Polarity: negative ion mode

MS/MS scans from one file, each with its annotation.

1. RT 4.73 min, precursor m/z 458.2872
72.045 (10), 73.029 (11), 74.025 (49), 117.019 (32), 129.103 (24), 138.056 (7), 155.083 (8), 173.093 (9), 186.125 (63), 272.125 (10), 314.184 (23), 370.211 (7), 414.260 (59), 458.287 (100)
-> Likely formula C22H41N3O7 ([M-H]-, ion C22H40N3O7-).
Fragment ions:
  72.045 C3H6NO-
  73.029 C3H5O2-
  74.025 C2H4NO2-
  117.019 C4H5O4-
  129.103 C6H13N2O-
  138.056 C7H8NO2-
  155.083 C7H11N2O2-
  173.093 C7H13N2O3-
  186.125 C8H16N3O2-
  272.125 C11H18N3O5- (C11H22O2 lost)
  314.184 C15H26N2O5-•
  370.211 C18H30N2O6-•
  414.260 C20H36N3O6- (C2H4O lost)
  458.287 precursor

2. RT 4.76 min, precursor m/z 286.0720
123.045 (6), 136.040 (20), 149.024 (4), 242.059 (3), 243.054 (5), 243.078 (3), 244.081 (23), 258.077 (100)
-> Likely formula C15H13NO5 ([M-H]-, ion C15H12NO5-).
Chance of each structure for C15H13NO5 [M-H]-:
  N-(1,3-benzodioxol-5-yl)-2-hydroxy-4-methoxybenzamide, COc1ccc(C(=O)Nc2ccc3c(c2)OCO3)c(O)c1: 22%
  not listed: 78%
Fragment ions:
  123.045 C7H7O2- (C8H5NO3 lost)
  136.040 C7H6NO2- (C8H6O3 lost)
  149.024 C8H5O3- (C7H7NO2 lost)
  258.077 C14H12NO4- (CO lost)

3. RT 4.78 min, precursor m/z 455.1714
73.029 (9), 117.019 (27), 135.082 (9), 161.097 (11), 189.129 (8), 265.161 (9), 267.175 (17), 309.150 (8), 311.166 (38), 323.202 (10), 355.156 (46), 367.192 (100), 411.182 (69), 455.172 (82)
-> The ion is C25H27O8-. Likely class: Furopyrans.
Fragment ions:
  73.029 C3H5O2-
  117.019 C4H5O4-
  135.082 C9H11O-
  161.097 C11H13O-
  189.129 C13H17O-
  265.161 C19H21O- (C6H6O7 lost)
  267.175 C19H23O- (C6H4O7 lost)
  309.150 C20H21O3- (C5H6O5 lost)
  311.166 C20H23O3- (C5H4O5 lost)
  323.202 C22H27O2- (C3O6 lost)
  355.156 C21H23O5- (C4H4O3 lost)
  367.192 C23H27O4- (C2O4 lost)
  411.182 C24H27O6- (CO2 lost)
  455.172 precursor

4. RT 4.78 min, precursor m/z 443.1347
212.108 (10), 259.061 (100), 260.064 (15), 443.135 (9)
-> The ion is C23H23O9-.
Fragment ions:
  259.061 C14H11O5- (C9H12O4 lost)
  443.135 precursor

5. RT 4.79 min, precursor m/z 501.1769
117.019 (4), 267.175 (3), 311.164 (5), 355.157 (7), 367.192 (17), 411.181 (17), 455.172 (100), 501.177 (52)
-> Putatively Dehydroaustinol (C25H28O8, [M+HCOO]-): C=C1C2(C=CC(=O)OC2(C)C)CCC2(C)C13OC14C(=O)OC(C)(C(=C)C12C(=O)OC4C)C3O.
Fragment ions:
  117.019 C4H5O4-
  367.192 C23H27O4- (C3H2O6 lost)
  411.181 C24H27O6- (C2H2O4 lost)
  455.172 C25H27O8- (CH2O2 lost)
  501.177 precursor

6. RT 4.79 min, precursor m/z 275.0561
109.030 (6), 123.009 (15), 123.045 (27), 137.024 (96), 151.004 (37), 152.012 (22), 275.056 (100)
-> The ion is C14H11O6-. Likely class: Benzene and substituted derivatives.
Fragment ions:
  109.030 C6H5O2- (C8H6O4 lost)
  123.045 C7H7O2- (C7H4O4 lost)
  137.024 C7H5O3- (C7H6O3 lost)
  152.012 C7H4O4-•
  275.056 precursor

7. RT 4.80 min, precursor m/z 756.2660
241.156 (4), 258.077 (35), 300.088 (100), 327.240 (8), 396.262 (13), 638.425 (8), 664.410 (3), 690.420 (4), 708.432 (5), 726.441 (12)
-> Not annotated.

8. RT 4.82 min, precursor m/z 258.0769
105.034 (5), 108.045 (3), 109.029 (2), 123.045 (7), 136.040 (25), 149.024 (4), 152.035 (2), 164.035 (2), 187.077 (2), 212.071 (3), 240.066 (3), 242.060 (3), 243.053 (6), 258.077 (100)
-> The ion is C14H12NO4-.
Fragment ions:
  105.034 C7H5O- (C7H7NO3 lost)
  108.045 C6H6NO- (C8H6O3 lost)
  109.029 C6H5O2- (C8H7NO2 lost)
  123.045 C7H7O2- (C7H5NO2 lost)
  136.040 C7H6NO2- (C7H6O2 lost)
  149.024 C8H5O3- (C6H7NO lost)
  152.035 C7H6NO3- (C7H6O lost)
  164.035 C8H6NO3- (C6H6O lost)
  187.077 C12H11O2- (C2HNO2 lost)
  212.071 C13H10NO2- (CH2O2 lost)
  240.066 C14H10NO3- (H2O lost)
  243.053 C13H9NO4-•
  258.077 precursor

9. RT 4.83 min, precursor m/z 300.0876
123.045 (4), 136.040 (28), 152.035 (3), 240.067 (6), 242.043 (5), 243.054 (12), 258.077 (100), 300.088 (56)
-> The ion is C16H14NO5-. Likely class: Benzene and substituted derivatives.
Fragment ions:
  136.040 C7H6NO2- (C9H8O3 lost)
  240.067 C14H10NO3- (C2H4O2 lost)
  243.054 C13H9NO4-•
  258.077 C14H12NO4- (C2H2O lost)
  300.088 precursor

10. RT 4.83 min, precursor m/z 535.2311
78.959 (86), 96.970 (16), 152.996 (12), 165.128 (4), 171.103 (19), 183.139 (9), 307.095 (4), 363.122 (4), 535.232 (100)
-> Likely formula C24H41O11P ([M-H]-, ion C24H40O11P-). Likely class: Glycerophospholipids.
Fragment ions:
  78.959 O3P-
  96.970 H2O4P-
  152.996 C3H6O5P-
  165.128 C11H17O-
  171.103 C9H15O3-
  183.139 C11H19O2-
  307.095 C12H20O7P-
  363.122 C15H24O8P- (C9H16O3 lost)
  535.232 precursor

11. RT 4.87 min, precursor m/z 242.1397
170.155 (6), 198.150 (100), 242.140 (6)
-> Likely formula C12H21NO4 ([M-H]-, ion C12H20NO4-). Likely class: Carboxylic acids and derivatives.
Fragment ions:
  170.155 C10H20NO- (C2O3 lost)
  198.150 C11H20NO2- (CO2 lost)
  242.140 precursor

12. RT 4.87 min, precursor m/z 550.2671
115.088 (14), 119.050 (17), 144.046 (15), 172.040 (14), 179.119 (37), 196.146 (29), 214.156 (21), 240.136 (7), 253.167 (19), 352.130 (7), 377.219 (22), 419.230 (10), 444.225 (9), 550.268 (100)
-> Likely formula C29H37N5O6 ([M-H]-, ion C29H36N5O6-).
Fragment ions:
  115.088 C5H11N2O-
  119.050 C8H7O-
  144.046 C9H6NO-
  172.040 C10H6NO2-
  179.119 C10H15N2O-
  196.146 C10H18N3O-
  214.156 C10H20N3O2-
  240.136 C11H18N3O3-
  253.167 C12H21N4O2-
  352.130 C19H18N3O4- (C10H18N2O2 lost)
  377.219 C19H29N4O4- (C10H7NO2 lost)
  419.230 C21H31N4O5- (C8H5NO lost)
  444.225 C22H30N5O5- (C7H6O lost)
  550.268 precursor

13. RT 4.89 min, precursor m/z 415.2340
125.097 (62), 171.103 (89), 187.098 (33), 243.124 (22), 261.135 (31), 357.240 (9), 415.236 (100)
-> The ion is C21H35O8-.
Fragment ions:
  125.097 C8H13O-
  171.103 C9H15O3-
  187.098 C9H15O4-
  243.124 C12H19O5- (C9H16O3 lost)
  261.135 C12H21O6- (C9H14O2 lost)
  415.236 precursor

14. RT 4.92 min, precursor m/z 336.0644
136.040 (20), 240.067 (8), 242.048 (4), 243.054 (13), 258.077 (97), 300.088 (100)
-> Likely formula C16H15NO5 ([M+Cl]-, ion C16H15ClNO5-). Likely class: Benzene and substituted derivatives.
Fragment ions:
  136.040 C7H6NO2-
  240.067 C14H10NO3- (C2H5ClO2 lost)
  243.054 C13H9NO4-•
  258.077 C14H12NO4- (C2H3ClO lost)
  300.088 C16H14NO5- (HCl lost)

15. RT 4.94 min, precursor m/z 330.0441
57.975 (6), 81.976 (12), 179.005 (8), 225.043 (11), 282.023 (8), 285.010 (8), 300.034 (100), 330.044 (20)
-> Likely formula C16H13NO5S ([M-H]-, ion C16H12NO5S-).
Fragment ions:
  57.975 CNS-
  81.976 C3NS-
  225.043 C13H7NO3-•
  282.023 C15H8NO3S- (CH4O2 lost)
  300.034 C15H10NO4S- (CH2O lost)
  330.044 precursor

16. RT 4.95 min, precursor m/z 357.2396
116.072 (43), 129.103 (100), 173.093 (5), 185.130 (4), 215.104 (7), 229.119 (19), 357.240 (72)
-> The ion is C18H33N2O5-. Likely class: Carboxylic acids and derivatives.
Fragment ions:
  116.072 C5H10NO2-
  129.103 C6H13N2O-
  173.093 C7H13N2O3- (C11H20O2 lost)
  185.130 C9H17N2O2- (C9H16O3 lost)
  215.104 C9H15N2O4- (C9H18O lost)
  229.119 C10H17N2O4- (C8H16O lost)
  357.240 precursor

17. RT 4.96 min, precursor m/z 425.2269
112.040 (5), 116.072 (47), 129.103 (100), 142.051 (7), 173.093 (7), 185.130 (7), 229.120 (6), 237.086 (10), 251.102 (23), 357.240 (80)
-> Likely formula C18H34N2O5 ([M-H+HCOONa]-, ion C19H34N2NaO7-). Likely class: Carboxylic acids and derivatives. This ion alone may not settle the call.
Fragment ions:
  112.040 C5H6NO2-
  116.072 C5H10NO2-
  129.103 C6H13N2O-
  142.051 C6H8NO3-
  173.093 C7H13N2O3-
  185.130 C9H17N2O2-
  229.120 C10H17N2O4- (C9H17NaO3 lost)
  237.086 C9H14N2NaO4- (C10H20O3 lost)
  251.102 C10H16N2NaO4- (C9H18O3 lost)
  357.240 C18H33N2O5- (CHNaO2 lost)

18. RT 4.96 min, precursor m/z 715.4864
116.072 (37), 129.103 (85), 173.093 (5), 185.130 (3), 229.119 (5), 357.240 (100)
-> The ion is C36H67N4O10-. Likely class: Carboxylic acids and derivatives.
Fragment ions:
  116.072 C5H10NO2-
  129.103 C6H13N2O-
  173.093 C7H13N2O3-
  229.119 C10H17N2O4-
  357.240 C18H33N2O5-

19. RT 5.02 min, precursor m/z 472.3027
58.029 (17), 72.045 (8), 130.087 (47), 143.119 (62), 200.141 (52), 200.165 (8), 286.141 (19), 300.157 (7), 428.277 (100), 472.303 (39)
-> Likely formula C23H43N3O7 ([M-H]-, ion C23H42N3O7-). Likely class: Polypeptides.
Fragment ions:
  58.029 C2H4NO-
  72.045 C3H6NO-
  130.087 C6H12NO2-
  143.119 C7H15N2O-
  200.141 C9H18N3O2-
  200.165 C11H22NO2-
  286.141 C12H20N3O5- (C11H22O2 lost)
  300.157 C13H22N3O5- (C10H20O2 lost)
  428.277 C21H38N3O6- (C2H4O lost)
  472.303 precursor

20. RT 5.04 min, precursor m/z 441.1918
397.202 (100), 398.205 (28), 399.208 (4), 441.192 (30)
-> Likely formula C25H30O7 ([M-H]-, ion C25H29O7-).
Fragment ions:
  397.202 C24H29O5- (CO2 lost)
  441.192 precursor

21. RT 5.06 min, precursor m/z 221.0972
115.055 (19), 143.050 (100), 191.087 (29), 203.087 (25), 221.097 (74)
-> Likely formula C16H14O ([M-H]-, ion C16H13O-).
Chance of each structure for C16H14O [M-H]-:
  OC1=Cc2ccccc2C(c2ccccc2)C1 (in silico): 7%
  OC1=Cc2ccccc2CC1c1ccccc1 (in silico): 6%
  2-benzylidene-1,3-dihydroinden-1-ol, OC1C(=Cc2ccccc2)Cc2ccccc21: 4%
  1-phenyl-2H-naphthalen-1-ol, OC1(c2ccccc2)CC=Cc2ccccc21: 3%
  not listed: 80%
Fragment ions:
  115.055 C9H7- (C7H6O lost)
  143.050 C10H7O- (C6H6 lost)
  191.087 C15H11- (CH2O lost)
  203.087 C16H11- (H2O lost)
  221.097 precursor

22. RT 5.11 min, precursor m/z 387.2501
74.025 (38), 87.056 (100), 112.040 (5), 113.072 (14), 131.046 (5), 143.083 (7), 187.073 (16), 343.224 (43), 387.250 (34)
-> The ion is C19H35N2O6-. Likely class: Carboxylic acids and derivatives.
Fragment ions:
  74.025 C2H4NO2-
  87.056 C3H7N2O-
  112.040 C5H6NO2-
  113.072 C5H9N2O-
  131.046 C4H7N2O3-
  143.083 C6H11N2O2-
  187.073 C7H11N2O4-
  343.224 C17H31N2O5- (C2H4O lost)
  387.250 precursor

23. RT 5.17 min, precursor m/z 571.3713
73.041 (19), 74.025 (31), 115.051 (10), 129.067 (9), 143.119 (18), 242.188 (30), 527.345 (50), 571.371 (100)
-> Likely formula C28H52N4O8 ([M-H]-, ion C28H51N4O8-).
Fragment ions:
  73.041 C2H5N2O-
  74.025 C2H4NO2-
  115.051 C4H7N2O2-
  129.067 C5H9N2O2-
  143.119 C7H15N2O-
  242.188 C12H24N3O2-
  527.345 C26H47N4O7- (C2H4O lost)
  571.371 precursor

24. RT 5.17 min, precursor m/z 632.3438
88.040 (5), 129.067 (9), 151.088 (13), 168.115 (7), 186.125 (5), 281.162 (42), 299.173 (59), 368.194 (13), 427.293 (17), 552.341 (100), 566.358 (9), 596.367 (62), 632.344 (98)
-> Likely formula C29H51N5O8 ([M+Cl]-, ion C29H51ClN5O8-).
Fragment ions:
  88.040 C3H6NO2-
  129.067 C5H9N2O2-
  151.088 C8H11N2O-
  168.115 C8H14N3O-
  186.125 C8H16N3O2-
  281.162 C13H21N4O3-
  299.173 C13H23N4O4-
  368.194 C16H26N5O5-
  427.293 C21H39N4O5-
  566.358 C28H48N5O7- (CH3ClO lost)
  596.367 C29H50N5O8- (HCl lost)
  632.344 precursor

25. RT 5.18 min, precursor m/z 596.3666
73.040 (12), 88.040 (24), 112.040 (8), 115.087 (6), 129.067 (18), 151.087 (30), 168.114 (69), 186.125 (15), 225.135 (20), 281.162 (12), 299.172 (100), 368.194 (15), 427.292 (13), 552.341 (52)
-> Likely formula C29H51N5O8 ([M-H]-, ion C29H50N5O8-).
Fragment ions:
  73.040 C2H5N2O-
  88.040 C3H6NO2-
  112.040 C5H6NO2-
  115.087 C5H11N2O-
  129.067 C5H9N2O2-
  151.087 C8H11N2O-
  168.114 C8H14N3O-
  186.125 C8H16N3O2-
  299.172 C13H23N4O4-
  368.194 C16H26N5O5-
  427.292 C21H39N4O5- (C8H11NO3 lost)
  552.341 C27H46N5O7- (C2H4O lost)

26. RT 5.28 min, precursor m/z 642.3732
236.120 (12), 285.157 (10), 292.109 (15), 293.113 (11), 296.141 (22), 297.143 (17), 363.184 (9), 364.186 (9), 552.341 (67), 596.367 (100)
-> The ion is C30H52N5O10-.
Fragment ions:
  236.120 C15H14N3-
  285.157 C12H21N4O4-
  292.109 C17H14N3O2-
  296.141 C17H18N3O2-
  552.341 C27H46N5O7- (C3H6O3 lost)
  596.367 C29H50N5O8- (CH2O2 lost)

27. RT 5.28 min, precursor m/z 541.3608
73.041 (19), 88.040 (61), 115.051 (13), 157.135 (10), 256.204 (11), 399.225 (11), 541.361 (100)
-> Likely formula C27H50N4O7 ([M-H]-, ion C27H49N4O7-).
Fragment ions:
  73.041 C2H5N2O-
  88.040 C3H6NO2-
  115.051 C4H7N2O2-
  157.135 C8H17N2O-
  256.204 C13H26N3O2-
  399.225 C18H31N4O6- (C9H18O lost)
  541.361 precursor

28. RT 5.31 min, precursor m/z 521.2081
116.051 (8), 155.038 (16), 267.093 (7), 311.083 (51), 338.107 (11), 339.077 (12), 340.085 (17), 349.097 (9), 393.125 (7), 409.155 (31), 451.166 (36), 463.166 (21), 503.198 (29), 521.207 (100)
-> Likely formula C32H30N2O5 ([M-H]-, ion C32H29N2O5-).
Fragment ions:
  116.051 C8H6N-
  267.093 C19H11N2-
  311.083 C20H11N2O2-
  338.107 C22H14N2O2-•
  340.085 C21H12N2O3-•
  349.097 C20H15NO5-•
  393.125 C25H17N2O3- (C7H12O2 lost)
  409.155 C26H21N2O3- (C6H8O2 lost)
  451.166 C28H23N2O4- (C4H6O lost)
  463.166 C29H23N2O4- (C3H6O lost)
  503.198 C32H27N2O4- (H2O lost)
  521.207 precursor

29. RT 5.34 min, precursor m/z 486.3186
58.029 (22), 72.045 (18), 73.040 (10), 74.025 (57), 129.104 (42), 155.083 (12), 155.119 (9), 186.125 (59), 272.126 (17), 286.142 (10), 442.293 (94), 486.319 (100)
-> Likely formula C24H45N3O7 ([M-H]-, ion C24H44N3O7-). Likely class: Polypeptides.
Chance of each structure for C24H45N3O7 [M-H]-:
  CCCCCCCCCCC(O)CC(=O)NC(C(=O)NC(C(=O)NCC(=O)O)C(C)C)C(C)O (in silico): 6%
  CCCCCCCCCCC(O)CC(=O)NCC(=O)NC(C(=O)NC(C(=O)O)C(C)O)C(C)C (in silico): 5%
  CCCCCCCCCCC(O)CC(=O)NC(C(=O)NC(C(=O)NCC(=O)O)C(C)O)C(C)C (in silico): 4%
  not listed: 85%
Fragment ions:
  58.029 C2H4NO-
  72.045 C3H6NO-
  73.040 C2H5N2O-
  74.025 C2H4NO2-
  129.104 C6H13N2O-
  155.083 C7H11N2O2-
  155.119 C8H15N2O-
  186.125 C8H16N3O2-
  272.126 C11H18N3O5-
  286.142 C12H20N3O5-
  442.293 C22H40N3O6- (C2H4O lost)
  486.319 precursor

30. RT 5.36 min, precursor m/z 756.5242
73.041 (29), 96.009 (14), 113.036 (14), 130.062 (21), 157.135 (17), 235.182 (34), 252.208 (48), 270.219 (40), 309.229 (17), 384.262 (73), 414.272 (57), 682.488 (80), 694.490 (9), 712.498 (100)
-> The ion is C37H70N7O9-.
Fragment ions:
  73.041 C2H5N2O-
  96.009 C4H2NO2-
  113.036 C4H5N2O2-
  130.062 C4H8N3O2-
  157.135 C8H17N2O-
  235.182 C14H23N2O-
  252.208 C14H26N3O-
  270.219 C14H28N3O2-
  384.262 C18H34N5O4-
  682.488 C34H64N7O7- (C3H6O2 lost)
  712.498 C35H66N7O8- (C2H4O lost)

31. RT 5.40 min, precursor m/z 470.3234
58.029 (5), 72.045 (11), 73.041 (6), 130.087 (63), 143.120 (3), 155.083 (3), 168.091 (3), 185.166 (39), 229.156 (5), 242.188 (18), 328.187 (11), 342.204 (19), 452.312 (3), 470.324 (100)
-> The ion is C24H44N3O6-.
Fragment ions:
  58.029 C2H4NO-
  72.045 C3H6NO-
  73.041 C2H5N2O-
  130.087 C6H12NO2-
  143.120 C7H15N2O-
  155.083 C7H11N2O2-
  185.166 C10H21N2O-
  229.156 C11H21N2O3-
  242.188 C12H24N3O2-
  328.187 C15H26N3O5- (C9H18O lost)
  342.204 C16H28N3O5- (C8H16O lost)
  452.312 C24H42N3O5- (H2O lost)
  470.324 precursor

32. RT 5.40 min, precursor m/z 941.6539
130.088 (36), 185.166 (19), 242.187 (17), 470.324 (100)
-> The ion is C48H89N6O12-. This ion alone may not settle the call.
Fragment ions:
  130.088 C6H12NO2-
  185.166 C10H21N2O-
  242.187 C12H24N3O2-
  470.324 C24H44N3O6-

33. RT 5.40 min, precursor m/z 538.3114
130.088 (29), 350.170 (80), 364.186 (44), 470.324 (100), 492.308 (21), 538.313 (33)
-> The ion is C25H45N3NaO8-. This ion alone may not settle the call.
Fragment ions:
  130.088 C6H12NO2-
  350.170 C15H25N3NaO5- (C10H20O3 lost)
  364.186 C16H27N3NaO5- (C9H18O3 lost)
  470.324 C24H44N3O6- (CHNaO2 lost)
  538.313 precursor
